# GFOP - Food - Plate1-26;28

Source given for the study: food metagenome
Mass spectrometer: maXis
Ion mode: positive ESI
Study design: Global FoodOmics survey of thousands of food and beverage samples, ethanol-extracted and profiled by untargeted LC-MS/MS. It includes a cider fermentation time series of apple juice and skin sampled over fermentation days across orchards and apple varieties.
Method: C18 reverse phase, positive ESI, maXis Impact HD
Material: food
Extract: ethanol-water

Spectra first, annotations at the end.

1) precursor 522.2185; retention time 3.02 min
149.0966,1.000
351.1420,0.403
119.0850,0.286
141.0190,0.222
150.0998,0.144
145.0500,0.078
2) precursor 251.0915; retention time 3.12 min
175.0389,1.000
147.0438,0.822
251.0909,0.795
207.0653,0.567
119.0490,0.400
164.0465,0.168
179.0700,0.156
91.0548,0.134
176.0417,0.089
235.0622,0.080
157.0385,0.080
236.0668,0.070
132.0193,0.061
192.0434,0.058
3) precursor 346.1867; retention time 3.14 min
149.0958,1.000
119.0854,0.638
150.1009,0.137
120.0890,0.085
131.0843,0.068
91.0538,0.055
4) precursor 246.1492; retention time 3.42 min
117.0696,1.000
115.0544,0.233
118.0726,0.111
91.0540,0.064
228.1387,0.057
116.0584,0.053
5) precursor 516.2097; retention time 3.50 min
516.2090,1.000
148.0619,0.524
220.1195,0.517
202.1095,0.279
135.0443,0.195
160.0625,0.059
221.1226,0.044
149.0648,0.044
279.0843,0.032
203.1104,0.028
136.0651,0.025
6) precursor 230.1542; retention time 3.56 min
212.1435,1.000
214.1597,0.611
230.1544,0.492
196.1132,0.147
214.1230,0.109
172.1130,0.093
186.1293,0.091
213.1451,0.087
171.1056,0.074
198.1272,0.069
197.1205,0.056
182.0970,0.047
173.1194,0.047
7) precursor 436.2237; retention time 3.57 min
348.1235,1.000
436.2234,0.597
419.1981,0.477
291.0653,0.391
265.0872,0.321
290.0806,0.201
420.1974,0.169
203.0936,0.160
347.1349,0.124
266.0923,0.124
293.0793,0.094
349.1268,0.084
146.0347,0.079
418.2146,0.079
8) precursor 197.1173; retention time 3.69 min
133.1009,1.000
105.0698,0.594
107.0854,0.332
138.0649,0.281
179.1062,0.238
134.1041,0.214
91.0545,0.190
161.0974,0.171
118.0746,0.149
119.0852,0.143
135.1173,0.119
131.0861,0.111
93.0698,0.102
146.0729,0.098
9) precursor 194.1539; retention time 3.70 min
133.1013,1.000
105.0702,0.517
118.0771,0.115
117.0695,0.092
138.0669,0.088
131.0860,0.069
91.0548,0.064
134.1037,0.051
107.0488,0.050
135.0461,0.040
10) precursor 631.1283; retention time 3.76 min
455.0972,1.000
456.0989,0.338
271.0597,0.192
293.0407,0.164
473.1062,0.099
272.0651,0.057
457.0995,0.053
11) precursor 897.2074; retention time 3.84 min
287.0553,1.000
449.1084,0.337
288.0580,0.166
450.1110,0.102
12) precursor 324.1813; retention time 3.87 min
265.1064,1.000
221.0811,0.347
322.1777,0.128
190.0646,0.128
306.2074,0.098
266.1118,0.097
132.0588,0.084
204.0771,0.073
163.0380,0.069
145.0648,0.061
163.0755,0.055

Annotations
1 (522.2185): Likely formula C22H32O13 ([M+NH4]+, ion C22H36NO13+).
Peaks:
149.0966: C10H13O+
145.0500: C6H9O4+
141.0190: C6H5O4+
119.0850: C9H11+
2 (251.0915): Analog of Sinapic acid (COc1cc(C=CC(=O)O)cc(OC)c1O); mass difference +26.0157, +C2H2. So [M+H]+ of C13H14O5. Reads as C2H2 more (two carbons and a double bond). The link is tentative.
Peaks:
251.0909: C13H15O5+ precursor
207.0653: C11H11O4+ (C2H4O lost)
179.0700: C10H11O3+ (C3H4O2 lost)
175.0389: C10H7O3+ (C3H8O2 lost)
164.0465: C9H8O3+•
147.0438: C9H7O2+ (C4H8O3 lost)
119.0490: C8H7O+ (C5H8O4 lost)
3 (346.1867): Likely formula C16H24O7 ([M+NH4]+, ion C16H28NO7+).
Ranked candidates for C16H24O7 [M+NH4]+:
0.08 CC(CO)c1ccc(COC2OC(CO)C(O)C(O)C2O)cc1
0.03 3-Hydroxy-4-isopropylbenzyl alcohol 3-glucoside, CC(C)c1ccc(CO)cc1OC1OC(CO)C(O)C(O)C1O
0.89 none of these
Peaks:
149.0958: C10H13O+ (C6H15NO6 lost)
119.0854: C9H11+
91.0538: C7H7+
4 (246.1492): Composition C15H20NO2+; not identified further.
Peaks:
228.1387: C15H18NO+ (H2O lost)
117.0696: C9H9+ (C6H11NO2 lost)
115.0544: C9H7+ (C6H13NO2 lost)
91.0540: C7H7+ (C8H13NO2 lost)
5 (516.2097): Not annotated.
6 (230.1542): Composition C15H20NO+; not identified further.
Peaks:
230.1544: C15H20NO+ precursor
214.1230: C14H16NO+ (CH4 lost)
212.1435: C15H18N+ (H2O lost)
198.1272: C14H16N+ (CH4O lost)
182.0970: C13H12N+ (C2H8O lost)
172.1130: C12H14N+ (C3H6O lost)
7 (436.2237): Likely formula C25H29N3O4 ([M+H]+, ion C25H30N3O4+).
Ranked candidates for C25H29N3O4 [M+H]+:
0.28 Cadabicine, O=C1C=Cc2ccc(O)c(c2)Oc2ccc(cc2)C=CC(=O)NCCCNCCCCN1
0.08 O=C1C=Cc2ccc(cc2)Oc2cc(ccc2O)C=CC(=O)NCCCNCCCCN1 (in silico)
0.64 none of these
Peaks:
436.2234: C25H30N3O4+ precursor
348.1235: C21H18NO4+ (C4H12N2 lost)
291.0653: C18H11O4+ (C7H19N3 lost)
290.0806: C18H12NO3+ (C7H18N2O lost)
203.0936: C12H13NO2+•
146.0347: C7H4N3O+
8 (197.1173): Level 3: C11H16O3 | [M+H]+ | Loliolide or isomer | CC1(C)CC(O)CC2(C)OC(=O)C=C12.
Peaks:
179.1062: C11H15O2+ (H2O lost)
135.1173: C10H15+ (CH2O3 lost)
133.1009: C10H13+ (CH2O2 + H2O lost)
131.0861: C10H11+ (CH6O3 lost)
119.0852: C9H11+ (C2H6O3 lost)
107.0854: C8H11+ (C3H6O3 lost)
105.0698: C8H9+ (C3H8O3 lost)
93.0698: C7H9+ (C4H8O3 lost)
91.0545: C7H7+ (C4H10O3 lost)
9 (194.1539): Composition C12H20NO+; not identified further.
Peaks:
133.1013: C10H13+ (C2H7NO lost)
131.0860: C10H11+ (C2H9NO lost)
118.0771: C9H10+•
117.0695: C9H9+ (C3H11NO lost)
107.0488: C7H7O+ (C5H13N lost)
105.0702: C8H9+ (C4H11NO lost)
91.0548: C7H7+ (C5H13NO lost)
10 (631.1283): Likely formula C27H28O16 ([M+Na]+, ion C27H28NaO16+).
Peaks:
455.0972: C23H19O10+ (C4H9NaO6 lost)
271.0597: C15H11O5+
11 (897.2074): Composition C42H41O22+; not identified further.
Ranked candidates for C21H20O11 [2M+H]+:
0.30 Luteolin-7-glucoside, O=c1cc(-c2ccc(O)c(O)c2)oc2cc(OC3OC(CO)C(O)C(O)C3O)cc(O)c12
0.06 Luteolin-4'-O-glucoside, O=c1cc(-c2ccc(OC3OC(CO)C(O)C(O)C3O)c(O)c2)oc2cc(O)cc(O)c12
0.04 kaempferol-7-O-hexoside, O=c1c(O)c(-c2ccc(O)cc2)oc2cc(OC3OC(CO)C(O)C(O)C3O)cc(O)c12
0.04 Plantaginin, O=c1cc(-c2ccc(O)cc2)oc2cc(OC3OC(CO)C(O)C(O)C3O)c(O)c(O)c12
0.56 none of these
Peaks:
449.1084: C21H21O11+
287.0553: C15H11O6+
12 (324.1813): Likely formula C17H26NO5 ([M]+, ion C17H26NO5+). Likely class: Cinnamic acids and derivatives.
Ranked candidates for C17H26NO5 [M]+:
0.18 COc1cc(C=CC(=O)OCC[N+](C)(C)C)cc(OC)c1OC (in silico)
0.82 none of these
Peaks:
265.1064: C14H17O5+ (C3H9N lost)
221.0811: C12H13O4+ (C5H13NO lost)
163.0755: C10H11O2+ (C7H15NO3 lost)
163.0380: C9H7O3+ (C8H19NO2 lost)
145.0648: C10H9O+ (C7H17NO4 lost)
